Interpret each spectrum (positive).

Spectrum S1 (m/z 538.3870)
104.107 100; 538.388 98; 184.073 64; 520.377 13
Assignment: Lipid: LPC 19:0 (C27H56NO7P, [M+H]+). Retention 5.9 min.
Assigned peaks: 104.107 C5H14NO+; 184.073 C5H15NO4P+; 520.377 C27H55NO6P+ (H2O lost); 538.388 C27H57NO7P+ (precursor)

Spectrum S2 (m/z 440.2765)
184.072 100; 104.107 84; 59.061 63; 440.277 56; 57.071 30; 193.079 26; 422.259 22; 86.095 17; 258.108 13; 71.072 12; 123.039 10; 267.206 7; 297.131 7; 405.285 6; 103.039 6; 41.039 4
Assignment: [M+H]+ of LPC 12:0, C20H42NO7P (rule-based lipid annotation). Retention 6.3 min.
Assigned peaks: 41.039 C3H5+; 86.095 C5H12N+; 103.039 C4H7O3+; 104.107 C5H14NO+; 184.072 C5H15NO4P+; 440.277 C20H43NO7P+ (precursor)

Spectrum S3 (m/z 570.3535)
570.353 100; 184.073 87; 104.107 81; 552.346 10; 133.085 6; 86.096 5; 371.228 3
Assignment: LPC 22:5, C30H52NO7P, [M+H]+; lysophosphatidylcholine by its class-specific fragments. Retention 5.8 min.
Assigned peaks: 86.096 C5H12N+; 104.107 C5H14NO+; 184.073 C5H15NO4P+; 552.346 C30H51NO6P+ (H2O lost); 570.353 C30H53NO7P+ (precursor)

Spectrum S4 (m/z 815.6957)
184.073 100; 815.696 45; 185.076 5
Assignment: Fragments are those of a sphingomyelin. Mass fits SM 42:1;O2, C47H95N2O6P, as [M+H]+. Retention 5.0 min.
Assigned peaks: 184.073 C5H15NO4P+; 815.696 C47H96N2O6P+ (precursor)

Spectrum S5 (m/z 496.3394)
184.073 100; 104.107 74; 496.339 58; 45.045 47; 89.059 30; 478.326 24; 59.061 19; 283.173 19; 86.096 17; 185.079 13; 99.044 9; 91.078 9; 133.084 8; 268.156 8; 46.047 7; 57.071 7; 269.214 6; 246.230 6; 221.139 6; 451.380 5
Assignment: Fragments are those of a lysophosphatidylcholine. Mass fits LPC 16:0, C24H50NO7P, as [M+H]+. The spectrum gives chain length, not branching or attachment site. Retention 6.9 min.
Assigned peaks: 57.071 C4H9+; 86.096 C5H12N+; 99.044 C5H7O2+; 104.107 C5H14NO+; 184.073 C5H15NO4P+; 478.326 C24H49NO6P+ (H2O lost); 496.339 C24H51NO7P+ (precursor)

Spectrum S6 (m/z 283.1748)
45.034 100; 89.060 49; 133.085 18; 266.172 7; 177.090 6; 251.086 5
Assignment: Hexaethylene glycol, OCCOCCOCCOCCOCCOCCO or a close isomer (C12H26O7, [M+H]+). Class: Organooxygen compounds. Retention 5.8 min.
Assigned peaks: 45.034 C2H5O+; 89.060 C4H9O2+; 133.085 C6H13O3+
Chance of each structure for C12H26O7 [M+H]+: 0.47 Hexaethylene glycol, OCCOCCOCCOCCOCCOCCO; 0.53 none of these

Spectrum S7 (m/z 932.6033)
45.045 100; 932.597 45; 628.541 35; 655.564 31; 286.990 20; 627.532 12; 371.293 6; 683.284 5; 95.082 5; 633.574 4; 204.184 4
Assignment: No confident match or formula. Retention 6.9 min.

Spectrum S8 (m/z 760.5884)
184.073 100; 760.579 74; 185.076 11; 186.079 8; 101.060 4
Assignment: Level 3: PC 34:1 | C42H82NO8P | [M+H]+. Only the total of carbons and double bonds is known. Retention 5.1 min.
Assigned peaks: 101.060 C5H9O2+; 184.073 C5H15NO4P+; 760.579 C42H83NO8P+ (precursor)

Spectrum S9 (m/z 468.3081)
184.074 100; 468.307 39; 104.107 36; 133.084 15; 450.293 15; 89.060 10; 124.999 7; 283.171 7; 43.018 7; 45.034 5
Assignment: Level 3: LPC 14:0 | C22H46NO7P | [M+H]+. The spectrum gives chain length, not branching or attachment site. Retention 5.5 min.
Assigned peaks: 43.018 C2H3O+; 45.034 C2H5O+; 89.060 C4H9O2+; 104.107 C5H14NO+; 124.999 C2H6O4P+; 184.074 C5H15NO4P+; 468.307 C22H47NO7P+ (precursor)

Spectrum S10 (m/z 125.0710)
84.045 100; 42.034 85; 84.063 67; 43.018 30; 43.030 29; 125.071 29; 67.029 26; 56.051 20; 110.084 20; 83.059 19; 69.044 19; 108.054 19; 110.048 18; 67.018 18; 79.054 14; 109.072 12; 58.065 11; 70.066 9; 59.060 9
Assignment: The ion is C6H9N2O+. Retention 6.4 min.
Assigned peaks: 42.034 C2H4N+ (C4H5NO lost); 43.018 C2H3O+ (C4H6N2 lost); 58.065 C3H8N+ (C3HNO lost); 59.060 C2H7N2+ (C4H2O lost); 67.018 C4H3O+ (C2H6N2 lost); 67.029 C3H3N2+ (C3H6O lost); 69.044 C3H5N2+ (C3H4O lost); 83.059 C4H7N2+ (C2H2O lost); 84.045 C4H6NO+ (C2H3N lost); 110.048 C5H6N2O+•; 125.071 C6H9N2O+ (precursor)

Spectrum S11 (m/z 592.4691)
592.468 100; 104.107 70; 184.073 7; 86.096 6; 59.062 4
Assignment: Lipid LPC O-24:1 (C32H66NO6P, [M+H]+); chains and positions are not fixed. Retention 5.8 min.
Assigned peaks: 86.096 C5H12N+; 104.107 C5H14NO+; 184.073 C5H15NO4P+; 592.468 C32H67NO6P+ (precursor)

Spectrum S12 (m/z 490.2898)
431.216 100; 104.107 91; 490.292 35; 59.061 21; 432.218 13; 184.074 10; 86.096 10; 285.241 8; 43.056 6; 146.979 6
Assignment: Lipid LPC 14:0 (C22H46NO7P, [M+Na]+), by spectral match. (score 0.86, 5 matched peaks). Retention 6.2 min.
Assigned peaks: 86.096 C5H12N+; 104.107 C5H14NO+; 285.241 C17H33O3+; 431.216 C19H37NaO7P+ (C3H9N lost); 490.292 C22H46NNaO7P+ (precursor)

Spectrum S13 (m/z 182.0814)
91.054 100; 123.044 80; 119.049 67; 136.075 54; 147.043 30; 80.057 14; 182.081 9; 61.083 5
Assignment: C9H11NO3, seen as [M+H]+. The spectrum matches Tyrosine, NC(Cc1ccc(O)cc1)C(=O)O (MSI level 2). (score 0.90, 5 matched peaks). Retention 9.5 min.
Assigned peaks: 91.054 C7H7+ benzyl/tropylium; 119.049 C8H7O+ (CH5NO2 lost); 123.044 C7H7O2+ (C2H5NO lost); 136.075 C8H10NO+ tyrosine immonium; 147.043 C9H7O2+ (H2O + NH3 lost); 182.081 C9H12NO3+ (precursor)

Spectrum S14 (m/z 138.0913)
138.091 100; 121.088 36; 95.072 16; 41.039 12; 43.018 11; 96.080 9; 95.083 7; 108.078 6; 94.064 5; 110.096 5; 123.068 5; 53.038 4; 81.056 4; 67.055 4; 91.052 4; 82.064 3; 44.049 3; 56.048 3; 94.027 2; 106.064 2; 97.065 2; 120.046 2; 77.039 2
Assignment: The ion is C8H12NO+. Retention 5.7 min.
Assigned peaks: 41.039 C3H5+ (C5H7NO lost); 43.018 C2H3O+ (C6H9N lost); 44.049 C2H6N+ (C6H6O lost); 53.038 C4H5+ (C4H7NO lost); 67.055 C5H7+ (C3H5NO lost); 77.039 C6H5+ (C2H7NO lost); 82.064 C5H8N+ (C3H4O lost); 94.064 C6H8N+ (C2H4O lost); 96.080 C6H10N+ (C2H2O lost); 97.065 C6H9O+ (C2H3N lost); 110.096 C7H12N+ (CO lost); 121.088 C8H11N+•; 123.068 C7H9NO+•; 138.091 C8H12NO+ (precursor)
Chance of each structure: 0.17 2,4,6-Trimethylpyridine 1-oxide, Cc1cc(C)[n+]([O-])c(C)c1 as [M+H]+; 0.09 1-hydroxy-3,4,5-trimethylpyridin-1-ium, Cc1c[n+](O)cc(C)c1C as [M]+; 0.09 1-hydroxy-2,3,4-trimethylpyridin-1-ium, Cc1cc[n+](O)c(C)c1C as [M]+; 0.08 1-hydroxy-2,3,6-trimethylpyridin-1-ium, Cc1ccc(C)[n+](O)c1C as [M]+; 0.04 2,4,5-trimethyl-1-oxidopyridin-1-ium, Cc1cc(C)[n+]([O-])cc1C as [M+H]+; 0.53 none of these

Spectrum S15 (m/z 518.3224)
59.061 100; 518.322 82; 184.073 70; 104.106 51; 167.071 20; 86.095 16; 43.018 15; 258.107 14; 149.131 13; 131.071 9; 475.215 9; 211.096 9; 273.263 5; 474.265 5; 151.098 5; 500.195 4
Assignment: Lipid: LPC 18:3 (C26H48NO7P, [M+H]+). The chain is known only by its carbons and double bonds. Retention 6.6 min.
Assigned peaks: 43.018 C2H3O+; 104.106 C5H14NO+; 131.071 C6H11O3+; 167.071 C9H11O3+; 184.073 C5H15NO4P+; 211.096 C11H15O4+; 518.322 C26H49NO7P+ (precursor)

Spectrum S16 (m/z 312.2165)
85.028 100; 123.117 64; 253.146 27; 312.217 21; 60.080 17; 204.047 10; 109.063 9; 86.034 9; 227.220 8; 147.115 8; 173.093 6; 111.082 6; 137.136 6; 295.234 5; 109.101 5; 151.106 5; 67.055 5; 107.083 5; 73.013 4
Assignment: Lipid: CAR 10:2 (C17H29NO4, [M+H]+). Retention 4.5 min.
Assigned peaks: 60.080 C3H10N+; 67.055 C5H7+; 85.028 C4H5O2+; 109.101 C8H13+; 123.117 C9H15+; 312.217 C17H30NO4+ (precursor)

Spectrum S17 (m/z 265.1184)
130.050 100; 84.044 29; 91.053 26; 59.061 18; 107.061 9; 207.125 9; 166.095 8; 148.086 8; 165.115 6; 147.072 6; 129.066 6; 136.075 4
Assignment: C13H16N2O4, [M+H]+: Phenylacetylglutamine or an isomer (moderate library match). N=C(O)CCC(N=C(O)Cc1ccccc1)C(=O)O. (Carboxylic acids and derivatives). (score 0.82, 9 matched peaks). Retention 6.2 min.
Assigned peaks: 84.044 C4H6NO+; 91.053 C7H7+; 129.066 C5H9N2O2+; 130.050 C5H8NO3+; 136.075 C8H10NO+

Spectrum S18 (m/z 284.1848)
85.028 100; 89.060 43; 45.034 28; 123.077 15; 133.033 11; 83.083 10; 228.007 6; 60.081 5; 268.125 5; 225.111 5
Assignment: Fragments are those of a acylcarnitine. Mass fits CAR 8:2, C15H25NO4, as [M+H]+. Retention 5.0 min.
Assigned peaks: 45.034 C2H5O+; 60.081 C3H10N+; 85.028 C4H5O2+; 225.111 C12H17O4+ (C3H9N lost)

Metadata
Sample origin: Homo sapiens
Mass spectrometer: 6545 Q-TOF LC/MS
Sample: dose: 2 uL injection
Study: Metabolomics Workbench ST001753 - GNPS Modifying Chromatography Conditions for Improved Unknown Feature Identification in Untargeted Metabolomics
